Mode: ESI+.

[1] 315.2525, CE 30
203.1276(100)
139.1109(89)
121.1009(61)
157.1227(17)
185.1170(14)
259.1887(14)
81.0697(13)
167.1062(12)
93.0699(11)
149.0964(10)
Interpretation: C18H34O4, seen as [M+H]+. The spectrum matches Dibutyl sebacate, C(CCC)OC(=O)CCCCCCCCC(=O)OCCCC (MSI level 2). Class: Lipids and lipid-like molecules / Fatty Acyls. Observed at 11.1 min.
Annotated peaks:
  81.0697: C6H9+
  93.0699: C7H9+
  121.1009: C9H13+
  139.1109: C9H15O+
  149.0964: C10H13O+
  157.1227: C9H17O2+ from *CCCCC(=O)OCCCC
  167.1062: C10H15O2+
  185.1170: C10H17O3+
  203.1276: C10H19O4+

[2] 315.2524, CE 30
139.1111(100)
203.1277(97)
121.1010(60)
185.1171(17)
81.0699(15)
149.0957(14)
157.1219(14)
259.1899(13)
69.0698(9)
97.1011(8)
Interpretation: Dibutyl sebacate, C18H34O4, [M+H]+, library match (level 2). SMILES CCCCOC(=O)CCCCCCCCC(=O)OCCCC. (Fatty Acyls). Observed at 9.1 min.
Annotated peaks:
  69.0698: C5H9+
  81.0699: C6H9+
  97.1011: C7H13+
  121.1010: C9H13+
  139.1111: C9H15O+
  149.0957: C10H13O+
  157.1219: C9H17O2+ from *CCCCC(=O)OCCCC
  185.1171: C10H17O3+
  203.1277: C10H19O4+
  259.1899: C14H27O4+ from *OC(=O)CCCCCCCCC(=O)OCCCC

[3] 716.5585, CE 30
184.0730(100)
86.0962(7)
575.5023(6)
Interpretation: ether phosphatidylcholine; PC O-32:2; C40H78NO7P; [M+H]+. Sum composition; the individual chains are not resolved. Observed at 19.7 min.
Annotated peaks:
  86.0962: C5H12N+
  184.0730: C5H15NO4P+
  575.5023: C37H67O4+

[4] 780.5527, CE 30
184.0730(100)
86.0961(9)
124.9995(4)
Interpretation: Ion C44H79NO8P+, likely [M+H]+ of C44H78NO8P; structure open. Class: Glycerophospholipids. Estimated probability 1.00. Observed at 18.7 min.
Annotated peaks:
  86.0961: C5H12N+
  124.9995: C2H6O4P+
  184.0730: C5H15NO4P+

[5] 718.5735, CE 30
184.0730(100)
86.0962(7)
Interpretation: Level 3: PC O-32:1 | C40H80NO7P | [M+H]+. Sum composition; the individual chains are not resolved. Observed at 19.8 min.
Annotated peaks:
  86.0962: C5H12N+
  184.0730: C5H15NO4P+

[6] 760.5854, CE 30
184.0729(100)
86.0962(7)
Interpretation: [M+H]+ of PC 34:1, C42H82NO8P (rule-based lipid annotation). Sum composition; the individual chains are not resolved. Observed at 1.3 min.
Annotated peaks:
  86.0962: C5H12N+
  184.0729: C5H15NO4P+

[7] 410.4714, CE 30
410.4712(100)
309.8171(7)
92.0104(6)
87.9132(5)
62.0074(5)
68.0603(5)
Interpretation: Unassigned. Observed at 11.7 min.

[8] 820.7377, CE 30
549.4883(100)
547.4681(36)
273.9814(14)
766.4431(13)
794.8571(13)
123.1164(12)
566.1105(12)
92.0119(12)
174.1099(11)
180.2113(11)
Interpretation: Lipid: TG 48:2 (C51H94O6, [M+NH4]+). Observed at 15.5 min.
Annotated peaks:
  123.1164: C9H15+
  549.4883: C35H65O4+

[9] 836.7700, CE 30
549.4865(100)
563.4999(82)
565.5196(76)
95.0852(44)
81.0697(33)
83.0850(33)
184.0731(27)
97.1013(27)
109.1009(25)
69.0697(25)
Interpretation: [M+NH4]+ of TG 49:1, C52H98O6 (rule-based lipid annotation). Observed at 1.1 min.
Annotated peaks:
  69.0697: C5H9+
  81.0697: C6H9+
  83.0850: C6H11+
  95.0852: C7H11+
  97.1013: C7H13+
  109.1009: C8H13+
  549.4865: C35H65O4+
  565.5196: C36H69O4+

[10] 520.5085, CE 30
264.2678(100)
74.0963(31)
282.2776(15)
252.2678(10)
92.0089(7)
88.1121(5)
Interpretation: Cer 18:1;O2/16:0, C34H67NO3, [M+H-H2O]+; ceramide by its class-specific fragments. Double-bond positions are not determined. Observed at 19.5 min.
Annotated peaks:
  74.0963: C4H12N+
  88.1121: C5H14N+
  252.2678: C17H34N+
  264.2678: C18H34N+
  282.2776: C18H36NO+

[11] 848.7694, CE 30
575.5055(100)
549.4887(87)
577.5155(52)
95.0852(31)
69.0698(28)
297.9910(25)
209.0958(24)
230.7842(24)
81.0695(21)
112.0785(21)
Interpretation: [M+NH4]+ of TG 50:2, C53H98O6 (rule-based lipid annotation). Observed at 16.5 min.
Annotated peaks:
  69.0698: C5H9+
  81.0695: C6H9+
  95.0852: C7H11+
  209.0958: C15H13O+

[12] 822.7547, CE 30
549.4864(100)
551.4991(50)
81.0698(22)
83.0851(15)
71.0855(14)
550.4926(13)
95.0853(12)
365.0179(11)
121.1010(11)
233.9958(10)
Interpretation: Lipid: TG 48:1 (C51H96O6, [M+NH4]+). Sum composition; the individual chains are not resolved. Observed at 1.5 min.
Annotated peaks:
  71.0855: C5H11+
  81.0698: C6H9+
  83.0851: C6H11+
  95.0853: C7H11+
  121.1010: C9H13+
  549.4864: C35H65O4+

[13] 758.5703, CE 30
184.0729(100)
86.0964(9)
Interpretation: phosphatidylcholine; PC 34:2; C42H80NO8P; [M+H]+. Sum composition; the individual chains are not resolved. Observed at 1.2 min.
Annotated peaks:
  86.0964: C5H12N+
  184.0729: C5H15NO4P+

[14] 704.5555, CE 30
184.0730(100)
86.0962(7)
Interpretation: [M+H]+ of PC O-31:1, C39H78NO7P (rule-based lipid annotation). Only the total of carbons and double bonds is known. Observed at 19.3 min.
Annotated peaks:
  86.0962: C5H12N+
  184.0730: C5H15NO4P+

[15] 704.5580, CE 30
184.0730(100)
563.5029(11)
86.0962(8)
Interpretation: ether phosphatidylcholine; PC O-31:1; C39H78NO7P; [M+H]+. Only the total of carbons and double bonds is known. Observed at 20.0 min.
Annotated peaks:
  86.0962: C5H12N+
  184.0730: C5H15NO4P+
  563.5029: C36H67O4+

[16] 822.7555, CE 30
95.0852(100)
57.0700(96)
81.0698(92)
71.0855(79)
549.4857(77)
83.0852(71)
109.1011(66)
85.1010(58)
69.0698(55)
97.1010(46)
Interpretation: [M+NH4]+ of TG 48:1, C51H96O6 (rule-based lipid annotation). Only the total of carbons and double bonds is known. Observed at 1.0 min.
Annotated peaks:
  57.0700: C4H9+
  69.0698: C5H9+
  71.0855: C5H11+
  81.0698: C6H9+
  83.0852: C6H11+
  85.1010: C6H13+
  95.0852: C7H11+
  97.1010: C7H13+
  109.1011: C8H13+
  549.4857: C35H65O4+

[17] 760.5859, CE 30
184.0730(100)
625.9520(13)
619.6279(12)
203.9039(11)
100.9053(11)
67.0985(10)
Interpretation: phosphatidylcholine; PC 34:1; C42H82NO8P; [M+H]+. Observed at 1.9 min.
Annotated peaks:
  184.0730: C5H15NO4P+

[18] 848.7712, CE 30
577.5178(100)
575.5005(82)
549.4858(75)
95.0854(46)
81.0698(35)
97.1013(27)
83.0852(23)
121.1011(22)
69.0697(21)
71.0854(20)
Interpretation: Level 3: TG 50:2 | C53H98O6 | [M+NH4]+. Observed at 1.0 min.
Annotated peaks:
  69.0697: C5H9+
  71.0854: C5H11+
  81.0698: C6H9+
  83.0852: C6H11+
  95.0854: C7H11+
  97.1013: C7H13+
  121.1011: C9H13+
  549.4858: C35H65O4+
  575.5005: C37H67O4+
  577.5178: C37H69O4+

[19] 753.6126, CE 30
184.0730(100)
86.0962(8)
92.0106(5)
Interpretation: No annotation. Observed at 19.6 min.

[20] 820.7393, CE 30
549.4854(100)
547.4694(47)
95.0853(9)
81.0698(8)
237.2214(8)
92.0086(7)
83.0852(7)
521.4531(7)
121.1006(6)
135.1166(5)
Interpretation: Level 3: TG 48:2 | C51H94O6 | [M+NH4]+. Observed at 1.2 min.
Annotated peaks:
  81.0698: C6H9+
  83.0852: C6H11+
  95.0853: C7H11+
  121.1006: C9H13+
  135.1166: C10H15+
  237.2214: C16H29O+
  547.4694: C35H63O4+
  549.4854: C35H65O4+

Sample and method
Organism or sample type: Mus musculus
Acquired on: Thermo Q Exactive Orbitrap
This injection: genotype: wild type; material: differentiated adipocytes (cultured cells); dose: 100 uM; time: 96 h; treatment: odd-chain fatty acid mix (FA 15:0, FA 17:0); strain: 3T3-L1
Dataset: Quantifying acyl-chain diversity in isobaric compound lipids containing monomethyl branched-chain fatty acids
